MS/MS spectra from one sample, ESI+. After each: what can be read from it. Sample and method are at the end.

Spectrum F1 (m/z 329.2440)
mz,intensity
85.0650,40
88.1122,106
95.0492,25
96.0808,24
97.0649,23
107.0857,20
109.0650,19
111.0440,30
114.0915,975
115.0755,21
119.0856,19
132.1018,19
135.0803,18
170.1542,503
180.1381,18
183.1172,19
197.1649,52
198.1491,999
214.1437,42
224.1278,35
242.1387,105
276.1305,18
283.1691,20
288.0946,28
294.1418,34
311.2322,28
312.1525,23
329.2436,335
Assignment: Main product ions: 198.1491 C11H20NO2+, 170.1542 C10H20NO+, 114.0915 C6H12NO+, 88.1122 C5H14N+. Ion C17H33N2O4+, likely [M+H]+ of C17H32N2O4; structure open. Likely class: Fatty Acyls. Confidence 0.99. RT = 367 s.
Possible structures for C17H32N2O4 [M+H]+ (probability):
- CCCCCNC(=O)CCCCC(=O)NCCCCCC(=O)O (in silico) (21%)
- not listed (79%)

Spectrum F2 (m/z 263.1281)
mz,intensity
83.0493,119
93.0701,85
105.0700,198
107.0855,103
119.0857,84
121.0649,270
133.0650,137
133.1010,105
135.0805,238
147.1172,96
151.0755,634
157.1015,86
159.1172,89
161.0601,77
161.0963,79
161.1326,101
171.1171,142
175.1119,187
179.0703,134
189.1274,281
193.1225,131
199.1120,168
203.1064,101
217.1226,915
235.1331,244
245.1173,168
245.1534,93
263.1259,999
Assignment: No confident match or formula. RT = 380 s

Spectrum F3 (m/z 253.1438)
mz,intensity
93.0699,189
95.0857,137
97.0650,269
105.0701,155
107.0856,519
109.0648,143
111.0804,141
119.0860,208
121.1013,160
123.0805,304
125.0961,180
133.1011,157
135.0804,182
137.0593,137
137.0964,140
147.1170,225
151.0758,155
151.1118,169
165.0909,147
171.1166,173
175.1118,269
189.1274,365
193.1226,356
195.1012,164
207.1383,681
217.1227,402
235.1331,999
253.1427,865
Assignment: Fragments: 235.1331 C14H19O3+, 217.1227 C14H17O2+, 207.1383 C13H19O2+, 107.0856 C8H11+. Ion C14H21O4+, likely [M+H]+ of C14H20O4; structure open. Confidence 0.96. RT = 362 s

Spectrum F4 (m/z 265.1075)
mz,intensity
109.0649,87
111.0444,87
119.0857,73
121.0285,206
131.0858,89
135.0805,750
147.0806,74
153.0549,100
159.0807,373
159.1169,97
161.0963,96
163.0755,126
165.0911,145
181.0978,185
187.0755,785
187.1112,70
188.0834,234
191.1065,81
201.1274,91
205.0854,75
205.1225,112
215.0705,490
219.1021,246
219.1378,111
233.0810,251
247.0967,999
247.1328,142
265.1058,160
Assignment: The ion is C14H17O5+. Confidence 1.00. RT = 368 s

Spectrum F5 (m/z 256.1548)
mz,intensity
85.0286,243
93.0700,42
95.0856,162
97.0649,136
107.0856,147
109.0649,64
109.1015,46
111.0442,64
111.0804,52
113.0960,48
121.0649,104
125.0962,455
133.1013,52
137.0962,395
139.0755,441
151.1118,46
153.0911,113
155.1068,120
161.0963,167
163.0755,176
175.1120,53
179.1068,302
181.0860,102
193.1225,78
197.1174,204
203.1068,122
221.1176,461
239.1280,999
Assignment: Ion C13H22NO4+, likely [M+NH4]+ of C13H18O4; structure open. Confidence 0.99. RT = 369 s

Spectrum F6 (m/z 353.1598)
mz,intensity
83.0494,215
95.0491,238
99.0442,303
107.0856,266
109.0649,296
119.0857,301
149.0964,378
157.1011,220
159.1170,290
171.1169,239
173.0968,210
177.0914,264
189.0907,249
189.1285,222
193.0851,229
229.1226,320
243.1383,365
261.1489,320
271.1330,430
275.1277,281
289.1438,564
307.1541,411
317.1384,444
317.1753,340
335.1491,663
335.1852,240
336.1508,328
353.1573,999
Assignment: No annotation. RT = 357 s

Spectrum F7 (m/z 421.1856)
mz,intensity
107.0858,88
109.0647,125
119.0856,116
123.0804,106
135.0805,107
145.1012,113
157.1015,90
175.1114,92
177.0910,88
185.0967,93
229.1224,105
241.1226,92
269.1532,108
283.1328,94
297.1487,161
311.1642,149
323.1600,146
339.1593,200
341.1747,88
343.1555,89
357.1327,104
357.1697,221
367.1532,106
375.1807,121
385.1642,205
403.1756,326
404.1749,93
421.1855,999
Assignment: Fragment formulas: 403.1756 C22H27O7+, 357.1697 C21H25O5+. Ion C22H29O8+, likely [M+H]+ of C22H28O8; structure open. Confidence 0.83. RT = 357 s

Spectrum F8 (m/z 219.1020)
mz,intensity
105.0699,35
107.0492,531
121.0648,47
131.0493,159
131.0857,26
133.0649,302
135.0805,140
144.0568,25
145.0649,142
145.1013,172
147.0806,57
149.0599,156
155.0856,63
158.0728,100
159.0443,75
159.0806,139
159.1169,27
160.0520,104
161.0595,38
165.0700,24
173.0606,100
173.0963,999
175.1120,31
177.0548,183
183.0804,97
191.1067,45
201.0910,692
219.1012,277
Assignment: The ion is C13H15O3+. Confidence 1.00. RT = 382 s

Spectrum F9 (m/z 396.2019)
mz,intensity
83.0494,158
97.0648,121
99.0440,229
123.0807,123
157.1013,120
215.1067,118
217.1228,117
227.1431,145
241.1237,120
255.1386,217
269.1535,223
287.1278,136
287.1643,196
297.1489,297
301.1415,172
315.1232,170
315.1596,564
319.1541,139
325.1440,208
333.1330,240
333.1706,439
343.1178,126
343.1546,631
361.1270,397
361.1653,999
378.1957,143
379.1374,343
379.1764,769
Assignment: Ion C20H30NO7+, likely [M+NH4]+ of C20H26O7; structure open. Confidence 0.96. RT = 359 s

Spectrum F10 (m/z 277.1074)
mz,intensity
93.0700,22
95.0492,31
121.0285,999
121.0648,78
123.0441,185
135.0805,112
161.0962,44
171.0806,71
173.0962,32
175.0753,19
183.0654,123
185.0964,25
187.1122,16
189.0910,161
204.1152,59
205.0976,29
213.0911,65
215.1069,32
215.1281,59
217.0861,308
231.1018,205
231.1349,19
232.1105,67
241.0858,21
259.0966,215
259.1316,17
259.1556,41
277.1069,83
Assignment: The ion is C15H17O5+. Confidence 1.00. RT = 349 s

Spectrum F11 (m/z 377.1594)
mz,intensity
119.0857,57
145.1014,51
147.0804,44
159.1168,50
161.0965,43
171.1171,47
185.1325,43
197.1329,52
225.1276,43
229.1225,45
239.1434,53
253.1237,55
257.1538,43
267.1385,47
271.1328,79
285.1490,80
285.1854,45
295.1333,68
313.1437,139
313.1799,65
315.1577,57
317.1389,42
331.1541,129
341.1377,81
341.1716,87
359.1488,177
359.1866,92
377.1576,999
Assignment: Unassigned. RT = 362 s

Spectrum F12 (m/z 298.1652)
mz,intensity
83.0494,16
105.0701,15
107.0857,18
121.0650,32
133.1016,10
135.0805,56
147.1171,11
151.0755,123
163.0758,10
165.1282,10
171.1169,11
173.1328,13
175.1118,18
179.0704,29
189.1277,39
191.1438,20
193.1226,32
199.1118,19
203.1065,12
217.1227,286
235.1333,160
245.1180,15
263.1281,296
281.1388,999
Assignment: Ion C15H24NO5+, likely [M+NH4]+ of C15H20O5; structure open. Confidence 1.00. RT = 380 s

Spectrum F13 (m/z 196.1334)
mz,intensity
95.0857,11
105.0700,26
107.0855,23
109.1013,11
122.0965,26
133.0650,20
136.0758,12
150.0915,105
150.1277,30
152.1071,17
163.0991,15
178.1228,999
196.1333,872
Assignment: The ion is C11H18NO2+. Confidence 1.00. RT = 362 s

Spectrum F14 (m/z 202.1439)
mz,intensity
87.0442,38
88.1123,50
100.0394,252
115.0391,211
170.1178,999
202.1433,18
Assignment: Ion C10H20NO3+, likely [M+H]+ of C10H19NO3; structure open. Likely class: Fatty Acyls. Confidence 0.99. RT = 364 s.
Possible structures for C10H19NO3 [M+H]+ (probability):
- methyl 4-(3-methylbutylamino)-4-oxobutanoate, COC(=O)CCC(=O)NCCC(C)C (14%)
- methyl 4-oxo-4-(pentylamino)butanoate, CCCCCNC(=O)CCC(=O)OC (12%)
- not listed (74%)

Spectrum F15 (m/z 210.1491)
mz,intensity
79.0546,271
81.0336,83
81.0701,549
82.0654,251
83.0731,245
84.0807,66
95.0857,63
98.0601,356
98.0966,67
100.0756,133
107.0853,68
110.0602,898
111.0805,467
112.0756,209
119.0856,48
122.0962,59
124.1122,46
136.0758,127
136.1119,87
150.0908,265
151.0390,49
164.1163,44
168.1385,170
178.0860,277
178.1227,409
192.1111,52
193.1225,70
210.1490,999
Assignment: Fragment formulas: 110.0602 C6H8NO+, 81.0701 C6H9+. The ion is C12H20NO2+. Confidence 1.00. RT = 383 s

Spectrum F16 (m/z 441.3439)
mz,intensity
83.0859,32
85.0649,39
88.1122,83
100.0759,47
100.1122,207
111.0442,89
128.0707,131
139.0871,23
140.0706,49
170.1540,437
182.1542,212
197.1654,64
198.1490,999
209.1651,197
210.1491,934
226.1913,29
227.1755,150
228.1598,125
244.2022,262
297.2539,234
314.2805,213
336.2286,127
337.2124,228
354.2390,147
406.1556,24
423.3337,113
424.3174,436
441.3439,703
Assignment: Ion C23H45N4O4+, likely [M+H]+ of C23H44N4O4; structure open. Confidence 0.98. RT = 351 s

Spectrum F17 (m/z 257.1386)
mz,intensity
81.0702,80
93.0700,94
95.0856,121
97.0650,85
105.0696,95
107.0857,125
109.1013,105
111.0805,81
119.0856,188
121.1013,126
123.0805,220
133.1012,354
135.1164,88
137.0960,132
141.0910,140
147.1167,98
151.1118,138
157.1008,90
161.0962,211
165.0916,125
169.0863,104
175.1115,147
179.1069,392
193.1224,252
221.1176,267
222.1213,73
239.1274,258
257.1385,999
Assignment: Ion C13H21O5+, likely [M+H]+ of C13H20O5; structure open. Confidence 0.92. RT = 351 s

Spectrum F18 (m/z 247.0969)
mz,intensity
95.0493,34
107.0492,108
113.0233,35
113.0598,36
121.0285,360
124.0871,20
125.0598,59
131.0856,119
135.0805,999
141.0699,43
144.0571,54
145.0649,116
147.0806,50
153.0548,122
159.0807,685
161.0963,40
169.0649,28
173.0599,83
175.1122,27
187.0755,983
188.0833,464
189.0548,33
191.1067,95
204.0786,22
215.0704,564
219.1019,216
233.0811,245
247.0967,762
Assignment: The ion is C14H15O4+. May be an in-source fragment. Confidence 1.00. RT = 367 s

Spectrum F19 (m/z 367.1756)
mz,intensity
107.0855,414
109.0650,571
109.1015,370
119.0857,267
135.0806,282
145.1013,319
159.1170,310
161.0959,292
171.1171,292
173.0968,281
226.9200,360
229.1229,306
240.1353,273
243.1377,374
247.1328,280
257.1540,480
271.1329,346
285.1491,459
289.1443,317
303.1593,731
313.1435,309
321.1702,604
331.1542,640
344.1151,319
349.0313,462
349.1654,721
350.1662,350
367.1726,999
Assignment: No annotation. RT = 368 s

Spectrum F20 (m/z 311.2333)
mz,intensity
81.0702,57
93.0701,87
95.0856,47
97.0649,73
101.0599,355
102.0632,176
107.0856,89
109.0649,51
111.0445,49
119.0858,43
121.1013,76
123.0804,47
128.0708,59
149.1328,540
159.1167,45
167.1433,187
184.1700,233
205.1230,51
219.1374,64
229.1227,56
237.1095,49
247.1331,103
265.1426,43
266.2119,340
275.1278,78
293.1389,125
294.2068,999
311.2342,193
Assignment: Fragments: 294.2068 C17H28NO3+, 266.2119 C16H28NO2+, 149.1328 C11H17+, 101.0599 C5H9O2+. Ion formula probably C17H31N2O3+. Confidence 0.82. RT = 370 s

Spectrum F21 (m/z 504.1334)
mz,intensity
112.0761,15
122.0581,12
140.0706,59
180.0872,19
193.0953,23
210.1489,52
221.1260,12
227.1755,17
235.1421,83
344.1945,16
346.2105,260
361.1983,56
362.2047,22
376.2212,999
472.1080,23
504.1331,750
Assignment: Unknown. RT = 352 s

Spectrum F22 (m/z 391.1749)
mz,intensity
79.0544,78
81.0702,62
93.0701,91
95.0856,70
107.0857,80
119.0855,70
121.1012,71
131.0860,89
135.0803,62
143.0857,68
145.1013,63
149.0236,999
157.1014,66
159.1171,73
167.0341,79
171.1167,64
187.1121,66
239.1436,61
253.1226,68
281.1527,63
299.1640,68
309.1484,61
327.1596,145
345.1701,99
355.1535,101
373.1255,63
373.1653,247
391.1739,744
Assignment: Fragments: 373.1653 C21H25O6+, 355.1535 C21H23O5+, 345.1701 C20H25O5+, 327.1596 C20H23O4+, 149.0236 C8H5O3+, 93.0701 C7H9+. Ion C21H27O7+, likely [M+H]+ of C21H26O7; structure open. Confidence 0.78. RT = 358 s

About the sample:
Source given for the study: environmental samples
Mass spectrometer: Q Exactive
Sample metadata: setting: dark incubation experiment; material: seawater dissolved organic matter extract; extract: PPL solid-phase extraction, methanol eluate
Title: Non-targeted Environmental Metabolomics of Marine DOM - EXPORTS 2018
